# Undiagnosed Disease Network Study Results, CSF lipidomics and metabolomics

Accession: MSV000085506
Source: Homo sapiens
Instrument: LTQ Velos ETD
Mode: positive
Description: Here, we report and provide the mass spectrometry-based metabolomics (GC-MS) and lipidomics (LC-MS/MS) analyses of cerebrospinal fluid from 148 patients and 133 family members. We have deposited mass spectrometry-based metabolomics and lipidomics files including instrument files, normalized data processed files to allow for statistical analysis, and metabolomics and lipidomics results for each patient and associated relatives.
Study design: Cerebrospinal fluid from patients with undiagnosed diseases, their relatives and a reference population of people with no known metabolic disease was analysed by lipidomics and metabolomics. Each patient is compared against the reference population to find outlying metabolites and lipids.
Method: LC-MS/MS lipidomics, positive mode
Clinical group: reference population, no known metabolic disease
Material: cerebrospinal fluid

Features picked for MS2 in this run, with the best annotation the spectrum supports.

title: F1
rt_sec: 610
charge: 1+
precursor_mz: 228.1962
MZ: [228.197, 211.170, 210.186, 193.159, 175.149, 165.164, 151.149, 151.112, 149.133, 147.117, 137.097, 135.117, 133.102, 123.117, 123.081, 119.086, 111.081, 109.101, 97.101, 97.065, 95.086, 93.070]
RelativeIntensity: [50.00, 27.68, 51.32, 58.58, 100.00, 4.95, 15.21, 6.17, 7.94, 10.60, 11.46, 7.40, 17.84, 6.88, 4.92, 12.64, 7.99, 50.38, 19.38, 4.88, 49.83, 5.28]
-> Composition C13H26NO2+; not identified further. Likely class: Fatty Acyls.
Peak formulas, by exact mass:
  m/z 93.070 C7H9+
  m/z 95.086 C7H11+
  m/z 97.065 C6H9O+
  m/z 97.101 C7H13+
  m/z 109.101 C8H13+
  m/z 111.081 C7H11O+
  m/z 119.086 C9H11+
  m/z 123.081 C8H11O+
  m/z 123.117 C9H15+
  m/z 133.102 C10H13+ (C3H13NO2 lost)
  m/z 135.117 C10H15+ (C3H11NO2 lost)
  m/z 147.117 C11H15+ (C2H11NO2 lost)
  m/z 149.133 C11H17+ (C2H9NO2 lost)
  m/z 151.112 C10H15O+ (C3H11NO lost)
  m/z 151.149 C11H19+ (C2H7NO2 lost)
  m/z 165.164 C12H21+ (CH5NO2 lost)
  m/z 175.149 C13H19+ (2 H2O + NH3 lost)
  m/z 193.159 C13H21O+ (H2O + NH3 lost)
  m/z 210.186 C13H24NO+ (H2O lost)
  m/z 211.170 C13H23O2+ (NH3 lost)
  m/z 228.197 precursor

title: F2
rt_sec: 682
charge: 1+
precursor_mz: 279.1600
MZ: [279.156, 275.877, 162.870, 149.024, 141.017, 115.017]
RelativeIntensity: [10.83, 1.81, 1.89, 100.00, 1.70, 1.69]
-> Composition C16H23O4+; not identified further. Likely class: Benzene and substituted derivatives.
Peak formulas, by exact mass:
  m/z 149.024 C8H5O3+
Ranked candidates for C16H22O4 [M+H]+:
  Dibutyl phthalate, CCCCOC(=O)c1ccccc1C(=O)OCCCC: 30%
  Octyl hydrogen phthalate, CCCCCCCCOC(=O)c1ccccc1C(=O)O: 4%
  Diisobutyl phthalate, CC(C)COC(=O)c1ccccc1C(=O)OCC(C)C: 4%
  other: 62%

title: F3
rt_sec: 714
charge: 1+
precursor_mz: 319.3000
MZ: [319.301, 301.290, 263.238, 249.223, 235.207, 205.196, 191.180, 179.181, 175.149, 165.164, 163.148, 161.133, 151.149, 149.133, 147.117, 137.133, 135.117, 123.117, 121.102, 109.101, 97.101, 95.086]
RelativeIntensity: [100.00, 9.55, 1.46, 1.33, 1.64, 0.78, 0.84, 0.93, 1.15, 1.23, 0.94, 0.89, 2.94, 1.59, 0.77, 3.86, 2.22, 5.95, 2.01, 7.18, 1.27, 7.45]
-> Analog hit: FA 18:2 | [M+H-H2O]+ | delta +56.0626 | +C4H8. (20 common, 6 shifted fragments) That gives C22H39O+. Likely change: C4H8 more (longer chain). The link is tentative.
Peak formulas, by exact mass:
  m/z 95.086 C7H11+
  m/z 97.101 C7H13+
  m/z 109.101 C8H13+
  m/z 121.102 C9H13+
  m/z 123.117 C9H15+
  m/z 135.117 C10H15+
  m/z 137.133 C10H17+
  m/z 147.117 C11H15+
  m/z 149.133 C11H17+
  m/z 151.149 C11H19+
  m/z 161.133 C12H17+
  m/z 163.148 C12H19+
  m/z 165.164 C12H21+
  m/z 175.149 C13H19+
  m/z 179.181 C13H23+
  m/z 191.180 C14H23+
  m/z 205.196 C15H25+
  m/z 235.207 C16H27O+ (C6H12 lost)
  m/z 263.238 C18H31O+ (C4H8 lost)
  m/z 301.290 C22H37+ (H2O lost)
  m/z 319.301 precursor

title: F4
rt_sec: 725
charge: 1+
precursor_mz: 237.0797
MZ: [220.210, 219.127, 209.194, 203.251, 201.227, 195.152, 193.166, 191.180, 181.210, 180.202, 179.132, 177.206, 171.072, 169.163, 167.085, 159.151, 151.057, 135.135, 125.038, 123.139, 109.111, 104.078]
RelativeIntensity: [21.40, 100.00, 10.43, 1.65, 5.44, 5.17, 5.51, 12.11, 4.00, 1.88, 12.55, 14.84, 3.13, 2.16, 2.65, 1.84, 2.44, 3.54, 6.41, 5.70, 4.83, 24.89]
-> Not annotated.

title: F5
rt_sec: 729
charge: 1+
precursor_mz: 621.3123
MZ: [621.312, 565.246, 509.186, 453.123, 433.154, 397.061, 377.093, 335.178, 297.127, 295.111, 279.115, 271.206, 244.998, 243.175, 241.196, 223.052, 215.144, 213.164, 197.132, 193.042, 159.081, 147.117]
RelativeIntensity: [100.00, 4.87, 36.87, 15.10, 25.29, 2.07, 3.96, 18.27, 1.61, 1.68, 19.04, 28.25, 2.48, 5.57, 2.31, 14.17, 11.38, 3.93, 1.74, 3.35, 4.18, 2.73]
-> Ion C33H51O7P2+, likely [M+H]+ of C33H50O7P2; structure open. Likely class: Benzene and substituted derivatives.
Peak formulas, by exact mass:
  m/z 147.117 C11H15+
  m/z 159.081 C11H11O+
  m/z 197.132 C15H17+
  m/z 213.164 C16H21+
  m/z 215.144 C15H19O+
  m/z 223.052 C11H12O3P+
  m/z 241.196 C18H25+
  m/z 243.175 C17H23O+
  m/z 244.998 C5H11O7P2+
  m/z 271.206 C19H27O+
  m/z 279.115 C15H20O3P+
  m/z 297.127 C15H22O4P+
  m/z 335.178 C19H28O3P+
  m/z 377.093 C15H23O7P2+
  m/z 397.061 C17H19O7P2+
  m/z 433.154 C19H31O7P2+
  m/z 453.123 C21H27O7P2+
  m/z 509.186 C25H35O7P2+
  m/z 621.312 precursor
Ranked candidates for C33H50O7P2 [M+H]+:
  CC(C)(C)c1ccc(OP2OCC3(CO2)COP(=O)(Oc2ccc(C(C)(C)C)cc2C(C)(C)C)OC3)c(C(C)(C)C)c1: 30%
  CC(C)(C)c1ccc(OP2(=O)OCC3(CO2)COP(=O)(c2ccc(C(C)(C)C)cc2C(C)(C)C)OC3)c(C(C)(C)C)c1 (in silico): 4%
  other: 66%

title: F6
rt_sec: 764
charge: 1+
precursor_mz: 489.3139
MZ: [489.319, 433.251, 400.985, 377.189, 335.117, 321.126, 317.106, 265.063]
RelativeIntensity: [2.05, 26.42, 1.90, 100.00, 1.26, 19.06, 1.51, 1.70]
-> Ion C29H46O4P+, likely [M+H]+ of C29H45O4P; structure open.
Peak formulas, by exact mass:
  m/z 321.126 C17H22O4P+
  m/z 377.189 C21H30O4P+
  m/z 433.251 C25H38O4P+ (C4H8 lost)
  m/z 489.319 precursor
Ranked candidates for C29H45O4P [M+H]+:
  bis(2,4-ditert-butylphenyl) methyl phosphate, COP(=O)(Oc1ccc(C(C)(C)C)cc1C(C)(C)C)Oc1ccc(C(C)(C)C)cc1C(C)(C)C: 37%
  other: 63%

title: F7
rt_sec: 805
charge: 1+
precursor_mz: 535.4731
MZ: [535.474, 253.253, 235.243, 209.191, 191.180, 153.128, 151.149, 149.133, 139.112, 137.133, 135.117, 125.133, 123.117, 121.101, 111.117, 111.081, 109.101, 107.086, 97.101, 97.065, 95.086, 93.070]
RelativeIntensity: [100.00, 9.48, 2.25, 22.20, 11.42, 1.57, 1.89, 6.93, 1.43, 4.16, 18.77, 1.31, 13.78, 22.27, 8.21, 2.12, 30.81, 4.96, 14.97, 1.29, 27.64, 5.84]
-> Composition C34H63O4+; not identified further. Likely class: Glycerolipids.
Peak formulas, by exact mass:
  m/z 93.070 C7H9+
  m/z 95.086 C7H11+
  m/z 97.065 C6H9O+
  m/z 97.101 C7H13+
  m/z 107.086 C8H11+
  m/z 109.101 C8H13+
  m/z 111.081 C7H11O+
  m/z 111.117 C8H15+
  m/z 121.101 C9H13+
  m/z 123.117 C9H15+
  m/z 125.133 C9H17+
  m/z 135.117 C10H15+
  m/z 137.133 C10H17+
  m/z 139.112 C9H15O+
  m/z 149.133 C11H17+
  m/z 151.149 C11H19+
  m/z 153.128 C10H17O+
  m/z 191.180 C14H23+
  m/z 209.191 C14H25O+
  m/z 235.243 C17H31+
  m/z 253.253 C17H33O+
  m/z 535.474 precursor

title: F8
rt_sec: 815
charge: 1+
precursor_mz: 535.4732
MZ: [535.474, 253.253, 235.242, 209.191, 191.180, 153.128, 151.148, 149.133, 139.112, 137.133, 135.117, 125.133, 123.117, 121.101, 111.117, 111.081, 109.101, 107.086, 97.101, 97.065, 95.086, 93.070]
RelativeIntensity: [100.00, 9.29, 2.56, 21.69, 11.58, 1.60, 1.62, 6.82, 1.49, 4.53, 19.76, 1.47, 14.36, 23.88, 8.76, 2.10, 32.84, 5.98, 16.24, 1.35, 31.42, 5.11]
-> Composition C34H63O4+; not identified further.
Peak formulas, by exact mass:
  m/z 93.070 C7H9+
  m/z 95.086 C7H11+
  m/z 97.065 C6H9O+
  m/z 97.101 C7H13+
  m/z 107.086 C8H11+
  m/z 109.101 C8H13+
  m/z 111.081 C7H11O+
  m/z 111.117 C8H15+
  m/z 121.101 C9H13+
  m/z 123.117 C9H15+
  m/z 125.133 C9H17+
  m/z 135.117 C10H15+
  m/z 137.133 C10H17+
  m/z 139.112 C9H15O+
  m/z 149.133 C11H17+
  m/z 151.148 C11H19+
  m/z 153.128 C10H17O+
  m/z 191.180 C14H23+
  m/z 209.191 C14H25O+
  m/z 235.242 C17H31+
  m/z 253.253 C17H33O+
  m/z 535.474 precursor

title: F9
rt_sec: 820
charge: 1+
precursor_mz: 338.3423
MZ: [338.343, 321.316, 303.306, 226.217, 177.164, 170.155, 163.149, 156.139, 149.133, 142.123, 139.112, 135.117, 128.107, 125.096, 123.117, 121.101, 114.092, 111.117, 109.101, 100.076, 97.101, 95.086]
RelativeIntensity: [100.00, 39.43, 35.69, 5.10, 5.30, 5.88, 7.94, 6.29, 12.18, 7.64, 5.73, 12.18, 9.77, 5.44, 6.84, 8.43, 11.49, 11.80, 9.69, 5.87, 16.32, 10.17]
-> [M+H]+ of FA 22:1 amide, C22H43NO; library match, given at the level the spectrum supports. The chain is known only by its carbons and double bonds.
Peak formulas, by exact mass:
  m/z 97.101 C7H13+
  m/z 109.101 C8H13+
  m/z 111.117 C8H15+
  m/z 114.092 C6H12NO+
  m/z 121.101 C9H13+
  m/z 123.117 C9H15+
  m/z 128.107 C7H14NO+
  m/z 135.117 C10H15+
  m/z 139.112 C9H15O+
  m/z 142.123 C8H16NO+
  m/z 149.133 C11H17+
  m/z 156.139 C9H18NO+
  m/z 163.149 C12H19+
  m/z 170.155 C10H20NO+
  m/z 177.164 C13H21+
  m/z 226.217 C14H28NO+
  m/z 303.306 C22H39+ (H2O + NH3 lost)
  m/z 321.316 C22H41O+ (NH3 lost)
  m/z 338.343 precursor

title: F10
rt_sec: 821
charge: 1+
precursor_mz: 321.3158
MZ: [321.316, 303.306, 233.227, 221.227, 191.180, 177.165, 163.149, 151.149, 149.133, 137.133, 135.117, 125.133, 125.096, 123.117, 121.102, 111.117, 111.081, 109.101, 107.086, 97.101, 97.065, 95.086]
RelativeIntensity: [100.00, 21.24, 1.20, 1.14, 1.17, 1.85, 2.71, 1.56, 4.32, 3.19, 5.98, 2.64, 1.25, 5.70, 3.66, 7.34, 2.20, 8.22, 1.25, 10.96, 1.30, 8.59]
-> Level 3: related to the [M+H-H2O]+ ion of Lactobacillic acid, CCCCCCC1CC1CCCCCCCCCC(=O)O, with +C3H6 (+42.0470 Da). (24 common, 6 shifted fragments) Ion formula C22H41O+. Co-elutes with F9, which gives this ion as a fragment: possibly formed in the source.
Peak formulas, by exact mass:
  m/z 95.086 C7H11+
  m/z 97.065 C6H9O+
  m/z 97.101 C7H13+
  m/z 107.086 C8H11+
  m/z 109.101 C8H13+
  m/z 111.081 C7H11O+
  m/z 111.117 C8H15+
  m/z 121.102 C9H13+
  m/z 123.117 C9H15+
  m/z 125.096 C8H13O+
  m/z 125.133 C9H17+
  m/z 135.117 C10H15+
  m/z 137.133 C10H17+
  m/z 149.133 C11H17+
  m/z 151.149 C11H19+
  m/z 163.149 C12H19+
  m/z 177.165 C13H21+
  m/z 191.180 C14H23+
  m/z 221.227 C16H29+
  m/z 233.227 C17H29+ (C5H12O lost)
  m/z 303.306 C22H39+ (H2O lost)
  m/z 321.316 precursor

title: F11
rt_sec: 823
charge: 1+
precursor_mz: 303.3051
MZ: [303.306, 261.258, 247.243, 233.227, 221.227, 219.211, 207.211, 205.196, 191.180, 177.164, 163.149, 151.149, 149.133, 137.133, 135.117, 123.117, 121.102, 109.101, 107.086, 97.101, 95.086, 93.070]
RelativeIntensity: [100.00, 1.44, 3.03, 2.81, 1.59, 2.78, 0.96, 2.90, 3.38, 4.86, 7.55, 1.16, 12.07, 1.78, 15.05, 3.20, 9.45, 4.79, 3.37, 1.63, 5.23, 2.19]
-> Composition C22H39+; not identified further. May be an in-source fragment.
Peak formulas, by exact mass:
  m/z 93.070 C7H9+
  m/z 95.086 C7H11+
  m/z 97.101 C7H13+
  m/z 107.086 C8H11+
  m/z 109.101 C8H13+
  m/z 121.102 C9H13+
  m/z 123.117 C9H15+
  m/z 135.117 C10H15+
  m/z 137.133 C10H17+
  m/z 149.133 C11H17+
  m/z 151.149 C11H19+
  m/z 163.149 C12H19+
  m/z 177.164 C13H21+
  m/z 191.180 C14H23+
  m/z 205.196 C15H25+ (C7H14 lost)
  m/z 207.211 C15H27+ (C7H12 lost)
  m/z 219.211 C16H27+ (C6H12 lost)
  m/z 221.227 C16H29+ (C6H10 lost)
  m/z 233.227 C17H29+ (C5H10 lost)
  m/z 247.243 C18H31+ (C4H8 lost)
  m/z 261.258 C19H33+ (C3H6 lost)
  m/z 303.306 precursor

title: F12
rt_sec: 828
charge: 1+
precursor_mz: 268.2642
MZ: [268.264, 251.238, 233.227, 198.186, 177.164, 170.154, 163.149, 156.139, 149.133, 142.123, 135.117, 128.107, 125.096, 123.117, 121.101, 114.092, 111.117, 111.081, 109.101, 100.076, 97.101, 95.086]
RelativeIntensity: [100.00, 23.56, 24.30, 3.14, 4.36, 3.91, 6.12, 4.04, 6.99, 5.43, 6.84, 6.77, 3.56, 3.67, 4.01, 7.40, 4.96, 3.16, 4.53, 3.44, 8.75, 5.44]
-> Composition C17H34NO+; not identified further.
Peak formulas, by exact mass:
  m/z 95.086 C7H11+
  m/z 97.101 C7H13+
  m/z 100.076 C5H10NO+
  m/z 109.101 C8H13+
  m/z 111.081 C7H11O+
  m/z 111.117 C8H15+
  m/z 114.092 C6H12NO+
  m/z 121.101 C9H13+
  m/z 123.117 C9H15+
  m/z 125.096 C8H13O+
  m/z 128.107 C7H14NO+
  m/z 135.117 C10H15+
  m/z 142.123 C8H16NO+
  m/z 156.139 C9H18NO+
  m/z 170.154 C10H20NO+ (C7H14 lost)
  m/z 198.186 C12H24NO+ (C5H10 lost)
  m/z 233.227 C17H29+ (H2O + NH3 lost)
  m/z 251.238 C17H31O+ (NH3 lost)
  m/z 268.264 precursor

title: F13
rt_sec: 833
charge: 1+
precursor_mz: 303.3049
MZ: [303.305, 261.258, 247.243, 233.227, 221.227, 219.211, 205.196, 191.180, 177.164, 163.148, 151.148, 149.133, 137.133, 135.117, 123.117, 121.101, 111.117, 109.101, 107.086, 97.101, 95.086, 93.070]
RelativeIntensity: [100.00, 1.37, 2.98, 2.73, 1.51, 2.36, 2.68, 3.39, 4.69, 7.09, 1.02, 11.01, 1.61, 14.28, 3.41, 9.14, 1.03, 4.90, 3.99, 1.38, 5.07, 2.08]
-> Composition C22H39+; not identified further. May be an in-source fragment.
Peak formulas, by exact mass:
  m/z 93.070 C7H9+
  m/z 95.086 C7H11+
  m/z 97.101 C7H13+
  m/z 107.086 C8H11+
  m/z 109.101 C8H13+
  m/z 111.117 C8H15+
  m/z 121.101 C9H13+
  m/z 123.117 C9H15+
  m/z 135.117 C10H15+
  m/z 137.133 C10H17+
  m/z 149.133 C11H17+
  m/z 151.148 C11H19+
  m/z 163.148 C12H19+
  m/z 177.164 C13H21+
  m/z 191.180 C14H23+
  m/z 205.196 C15H25+ (C7H14 lost)
  m/z 219.211 C16H27+ (C6H12 lost)
  m/z 221.227 C16H29+ (C6H10 lost)
  m/z 233.227 C17H29+ (C5H10 lost)
  m/z 247.243 C18H31+ (C4H8 lost)
  m/z 261.258 C19H33+ (C3H6 lost)
  m/z 303.305 precursor

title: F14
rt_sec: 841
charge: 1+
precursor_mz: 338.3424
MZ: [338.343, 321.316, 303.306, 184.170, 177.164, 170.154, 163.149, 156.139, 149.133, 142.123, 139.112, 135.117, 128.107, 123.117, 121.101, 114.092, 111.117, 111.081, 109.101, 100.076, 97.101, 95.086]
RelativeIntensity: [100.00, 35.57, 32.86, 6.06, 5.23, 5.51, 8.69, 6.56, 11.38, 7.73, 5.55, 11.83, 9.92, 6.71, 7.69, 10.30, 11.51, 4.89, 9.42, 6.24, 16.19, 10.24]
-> FA 22:1 amide, C22H43NO, [M+H]+ (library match).
Peak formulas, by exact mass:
  m/z 97.101 C7H13+
  m/z 109.101 C8H13+
  m/z 111.117 C8H15+
  m/z 114.092 C6H12NO+
  m/z 121.101 C9H13+
  m/z 123.117 C9H15+
  m/z 128.107 C7H14NO+
  m/z 135.117 C10H15+
  m/z 139.112 C9H15O+
  m/z 142.123 C8H16NO+
  m/z 149.133 C11H17+
  m/z 156.139 C9H18NO+
  m/z 163.149 C12H19+
  m/z 170.154 C10H20NO+
  m/z 177.164 C13H21+
  m/z 184.170 C11H22NO+
  m/z 303.306 C22H39+ (H2O + NH3 lost)
  m/z 321.316 C22H41O+ (NH3 lost)
  m/z 338.343 precursor

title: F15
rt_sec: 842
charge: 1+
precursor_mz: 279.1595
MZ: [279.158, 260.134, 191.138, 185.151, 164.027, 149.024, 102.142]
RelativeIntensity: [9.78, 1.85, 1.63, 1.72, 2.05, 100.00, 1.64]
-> Ion C16H23O4+, likely [M+H]+ of C16H22O4; structure open.
Peak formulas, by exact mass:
  m/z 149.024 C8H5O3+
  m/z 279.158 precursor
Ranked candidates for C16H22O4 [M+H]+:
  Diisobutyl phthalate, CC(C)COC(=O)c1ccccc1C(=O)OCC(C)C: 30%
  Dibutyl phthalate, CCCCOC(=O)c1ccccc1C(=O)OCCCC: 8%
  Octyl hydrogen phthalate, CCCCCCCCOC(=O)c1ccccc1C(=O)O: 7%
  other: 55%

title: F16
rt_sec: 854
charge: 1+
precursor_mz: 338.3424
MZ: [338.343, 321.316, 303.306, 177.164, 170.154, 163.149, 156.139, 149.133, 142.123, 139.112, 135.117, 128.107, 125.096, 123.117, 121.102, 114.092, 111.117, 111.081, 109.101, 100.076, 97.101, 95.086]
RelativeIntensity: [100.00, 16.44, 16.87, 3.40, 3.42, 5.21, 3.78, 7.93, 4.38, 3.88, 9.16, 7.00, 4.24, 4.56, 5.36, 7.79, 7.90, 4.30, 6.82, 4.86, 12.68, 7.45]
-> Ion C22H44NO+, likely [M+H]+ of C22H43NO; structure open.
Peak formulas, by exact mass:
  m/z 95.086 C7H11+
  m/z 97.101 C7H13+
  m/z 100.076 C5H10NO+
  m/z 109.101 C8H13+
  m/z 111.081 C7H11O+
  m/z 111.117 C8H15+
  m/z 114.092 C6H12NO+
  m/z 121.102 C9H13+
  m/z 123.117 C9H15+
  m/z 125.096 C8H13O+
  m/z 128.107 C7H14NO+
  m/z 135.117 C10H15+
  m/z 139.112 C9H15O+
  m/z 142.123 C8H16NO+
  m/z 149.133 C11H17+
  m/z 156.139 C9H18NO+
  m/z 163.149 C12H19+
  m/z 170.154 C10H20NO+
  m/z 177.164 C13H21+
  m/z 303.306 C22H39+ (H2O + NH3 lost)
  m/z 321.316 C22H41O+ (NH3 lost)
  m/z 338.343 precursor

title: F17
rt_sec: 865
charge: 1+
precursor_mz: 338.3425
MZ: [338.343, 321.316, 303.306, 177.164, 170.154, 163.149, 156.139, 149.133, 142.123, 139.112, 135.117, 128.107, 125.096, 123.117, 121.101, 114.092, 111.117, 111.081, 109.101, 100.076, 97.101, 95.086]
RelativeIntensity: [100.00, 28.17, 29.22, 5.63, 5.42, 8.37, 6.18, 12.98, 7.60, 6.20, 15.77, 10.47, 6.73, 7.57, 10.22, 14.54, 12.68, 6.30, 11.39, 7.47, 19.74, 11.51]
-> Ion C22H44NO+, likely [M+H]+ of C22H43NO; structure open.
Peak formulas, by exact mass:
  m/z 95.086 C7H11+
  m/z 97.101 C7H13+
  m/z 100.076 C5H10NO+
  m/z 109.101 C8H13+
  m/z 111.081 C7H11O+
  m/z 111.117 C8H15+
  m/z 114.092 C6H12NO+
  m/z 121.101 C9H13+
  m/z 123.117 C9H15+
  m/z 125.096 C8H13O+
  m/z 128.107 C7H14NO+
  m/z 135.117 C10H15+
  m/z 139.112 C9H15O+
  m/z 142.123 C8H16NO+
  m/z 149.133 C11H17+
  m/z 156.139 C9H18NO+
  m/z 163.149 C12H19+
  m/z 170.154 C10H20NO+
  m/z 177.164 C13H21+
  m/z 303.306 C22H39+ (H2O + NH3 lost)
  m/z 321.316 C22H41O+ (NH3 lost)
  m/z 338.343 precursor

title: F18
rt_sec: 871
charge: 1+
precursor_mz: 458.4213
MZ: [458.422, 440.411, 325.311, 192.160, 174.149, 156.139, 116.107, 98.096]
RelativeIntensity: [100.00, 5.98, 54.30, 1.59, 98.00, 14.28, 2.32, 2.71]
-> Ion C27H56NO4+, likely [M+H]+ of C27H55NO4; structure open. Likely class: Fatty Acyls.
Peak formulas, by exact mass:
  m/z 156.139 C9H18NO+
  m/z 174.149 C9H20NO2+
  m/z 325.311 C21H41O2+
  m/z 440.411 C27H54NO3+ (H2O lost)
  m/z 458.422 precursor
Ranked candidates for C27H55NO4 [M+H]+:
  CCCCCCCCCCCCCCCCCC(=O)OC(C)CN(CC(C)O)CC(C)O (in silico): 10%
  other: 90%

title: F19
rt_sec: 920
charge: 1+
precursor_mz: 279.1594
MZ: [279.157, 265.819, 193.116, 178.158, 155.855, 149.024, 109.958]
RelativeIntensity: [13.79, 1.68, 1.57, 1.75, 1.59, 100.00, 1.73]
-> Ion C16H23O4+, likely [M+H]+ of C16H22O4; structure open. Likely class: Benzene and substituted derivatives.
Peak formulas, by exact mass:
  m/z 149.024 C8H5O3+
  m/z 279.157 precursor
Ranked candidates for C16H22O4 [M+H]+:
  Dibutyl phthalate, CCCCOC(=O)c1ccccc1C(=O)OCCCC: 35%
  Diisobutyl phthalate, CC(C)COC(=O)c1ccccc1C(=O)OCC(C)C: 7%
  Octyl hydrogen phthalate, CCCCCCCCOC(=O)c1ccccc1C(=O)O: 7%
  other: 51%

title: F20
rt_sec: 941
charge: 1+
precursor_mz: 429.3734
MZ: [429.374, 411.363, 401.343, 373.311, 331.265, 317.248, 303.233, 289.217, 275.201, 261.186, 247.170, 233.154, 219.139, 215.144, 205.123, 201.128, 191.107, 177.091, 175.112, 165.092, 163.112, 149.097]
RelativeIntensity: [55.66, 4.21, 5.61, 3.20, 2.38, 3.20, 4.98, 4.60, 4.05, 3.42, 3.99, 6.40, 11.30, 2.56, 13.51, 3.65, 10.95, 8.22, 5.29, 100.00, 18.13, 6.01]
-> Composition C29H49O2+; not identified further. Likely class: Prenol lipids.
Peak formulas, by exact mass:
  m/z 149.097 C10H13O+
  m/z 163.112 C11H15O+
  m/z 165.092 C10H13O2+
  m/z 175.112 C12H15O+
  m/z 177.091 C11H13O2+
  m/z 191.107 C12H15O2+
  m/z 205.123 C13H17O2+
  m/z 219.139 C14H19O2+
  m/z 233.154 C15H21O2+
  m/z 275.201 C18H27O2+
  m/z 289.217 C19H29O2+
  m/z 303.233 C20H31O2+
  m/z 401.343 C27H45O2+ (C2H4 lost)
  m/z 411.363 C29H47O+ (H2O lost)
  m/z 429.374 precursor

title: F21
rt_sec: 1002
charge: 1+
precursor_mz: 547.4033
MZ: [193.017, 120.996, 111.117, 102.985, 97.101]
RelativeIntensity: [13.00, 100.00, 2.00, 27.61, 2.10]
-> Ion formula probably C30H59O6S+.
Peak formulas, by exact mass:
  m/z 102.985 C3H3O2S+
  m/z 120.996 C3H5O3S+
  m/z 193.017 C6H9O5S+

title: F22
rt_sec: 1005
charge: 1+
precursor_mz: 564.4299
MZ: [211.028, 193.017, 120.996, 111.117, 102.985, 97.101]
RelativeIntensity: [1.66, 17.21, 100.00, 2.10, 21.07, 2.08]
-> Composition C30H62NO6S+; not identified further.
Peak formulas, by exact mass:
  m/z 102.985 C3H3O2S+
  m/z 120.996 C3H5O3S+
  m/z 193.017 C6H9O5S+

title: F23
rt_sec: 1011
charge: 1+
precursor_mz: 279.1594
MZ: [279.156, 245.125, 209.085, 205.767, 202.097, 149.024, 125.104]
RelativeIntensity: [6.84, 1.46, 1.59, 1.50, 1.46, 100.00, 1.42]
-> Ion C16H23O4+, likely [M+H]+ of C16H22O4; structure open. Likely class: Benzene and substituted derivatives.
Peak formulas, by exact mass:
  m/z 149.024 C8H5O3+
Ranked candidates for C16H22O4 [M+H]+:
  Dibutyl phthalate, CCCCOC(=O)c1ccccc1C(=O)OCCCC: 35%
  Diisobutyl phthalate, CC(C)COC(=O)c1ccccc1C(=O)OCC(C)C: 7%
  Octyl hydrogen phthalate, CCCCCCCCOC(=O)c1ccccc1C(=O)O: 6%
  other: 52%

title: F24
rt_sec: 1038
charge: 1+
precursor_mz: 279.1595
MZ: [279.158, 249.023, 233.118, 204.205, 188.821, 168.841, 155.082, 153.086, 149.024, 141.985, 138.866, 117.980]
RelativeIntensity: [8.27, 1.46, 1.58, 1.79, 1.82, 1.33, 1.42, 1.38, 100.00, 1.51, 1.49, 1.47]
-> Ion C16H23O4+, likely [M+H]+ of C16H22O4; structure open.
Peak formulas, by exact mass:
  m/z 149.024 C8H5O3+
  m/z 279.158 precursor
Ranked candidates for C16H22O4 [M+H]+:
  Dibutyl phthalate, CCCCOC(=O)c1ccccc1C(=O)OCCCC: 22%
  Diisobutyl phthalate, CC(C)COC(=O)c1ccccc1C(=O)OCC(C)C: 7%
  Octyl hydrogen phthalate, CCCCCCCCOC(=O)c1ccccc1C(=O)O: 5%
  other: 66%

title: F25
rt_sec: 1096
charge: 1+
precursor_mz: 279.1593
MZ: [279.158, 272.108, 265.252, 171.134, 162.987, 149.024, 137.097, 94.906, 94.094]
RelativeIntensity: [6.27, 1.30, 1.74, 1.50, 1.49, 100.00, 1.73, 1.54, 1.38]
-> Ion C16H23O4+, likely [M+H]+ of C16H22O4; structure open.
Peak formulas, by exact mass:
  m/z 149.024 C8H5O3+
  m/z 279.158 precursor
Ranked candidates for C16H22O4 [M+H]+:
  Dibutyl phthalate, CCCCOC(=O)c1ccccc1C(=O)OCCCC: 30%
  Diisobutyl phthalate, CC(C)COC(=O)c1ccccc1C(=O)OCC(C)C: 7%
  Octyl hydrogen phthalate, CCCCCCCCOC(=O)c1ccccc1C(=O)O: 5%
  other: 58%
